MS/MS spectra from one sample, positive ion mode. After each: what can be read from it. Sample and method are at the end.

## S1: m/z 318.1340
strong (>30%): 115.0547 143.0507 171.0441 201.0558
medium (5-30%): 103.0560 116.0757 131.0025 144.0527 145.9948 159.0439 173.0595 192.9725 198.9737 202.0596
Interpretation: The ion is C17H20NO5+. It comes off at 4.8 min.
Fragment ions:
- 201.0558 C12H9O3+
- 173.0595 C11H9O2+
- 171.0441 C11H7O2+
- 159.0439 C10H7O2+
- 143.0507 C10H7O+
- 115.0547 C9H7+
- 103.0560 C8H7+

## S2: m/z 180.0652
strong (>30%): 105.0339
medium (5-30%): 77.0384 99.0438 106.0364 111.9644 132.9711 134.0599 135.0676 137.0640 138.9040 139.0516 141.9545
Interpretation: C9H9NO3, seen as [M+H]+; assigned to Hippuric acid, O=C(O)CNC(=O)c1ccccc1. It comes off at 2.2 min.
Candidates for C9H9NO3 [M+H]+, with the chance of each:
- Hippuric acid, O=C(O)CNC(=O)c1ccccc1: 91%
- other: 9%
Fragment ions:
- 134.0599 C8H8NO+
- 105.0339 C7H5O+ benzoyl
- 99.0438 C5H7O2+
- 77.0384 C6H5+ phenyl

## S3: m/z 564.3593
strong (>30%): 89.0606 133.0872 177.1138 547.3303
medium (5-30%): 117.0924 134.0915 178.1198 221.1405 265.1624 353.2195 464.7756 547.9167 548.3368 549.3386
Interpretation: Level 3: C24H50O13 | [M+NH4]+ | dodecaethylene glycol or isomer | OCCOCCOCCOCCOCCOCCOCCOCCOCCOCCOCCOCCO. It comes off at 3.4 min.
Fragment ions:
- 547.3303 C24H51O13+
- 265.1624 C12H25O6+
- 221.1405 C10H21O5+
- 177.1138 C8H17O4+
- 133.0872 C6H13O3+
- 117.0924 C6H13O2+
- 89.0606 C4H9O2+

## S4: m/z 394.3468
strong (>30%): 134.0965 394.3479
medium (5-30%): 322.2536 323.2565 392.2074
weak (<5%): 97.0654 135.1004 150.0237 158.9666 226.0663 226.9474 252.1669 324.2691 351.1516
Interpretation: Ion C28H44N+, likely [M+H]+ of C28H43N; structure open. It comes off at 10.2 min.
Candidates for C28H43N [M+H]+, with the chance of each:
- DODPA, CC(C)(C)CC(C)(C)c1ccc(Nc2ccc(C(C)(C)CC(C)(C)C)cc2)cc1: 30%
- CCC(C)CC(C)(C)c1ccc(Nc2ccc(C(C)(C)CC(C)(C)C)cc2)cc1: 6%
- other: 64%
Fragment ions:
- 394.3479 C28H44N+ (precursor)
- 324.2691 C23H34N+
- 322.2536 C23H32N+
- 134.0965 C9H12N+

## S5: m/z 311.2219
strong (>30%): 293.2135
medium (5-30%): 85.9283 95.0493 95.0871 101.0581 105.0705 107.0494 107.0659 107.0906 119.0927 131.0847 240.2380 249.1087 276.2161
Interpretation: The ion is C18H31O4+. It comes off at 6.6 min.
Fragment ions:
- 293.2135 C18H29O3+
- 131.0847 C10H11+
- 107.0494 C7H7O+
- 105.0705 C8H9+
- 95.0871 C7H11+
- 95.0493 C6H7O+

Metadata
Species: Homo sapiens
Instrument: maXis
Material: breast milk
Method: RPLC positive mode, maXis impact HD
Project: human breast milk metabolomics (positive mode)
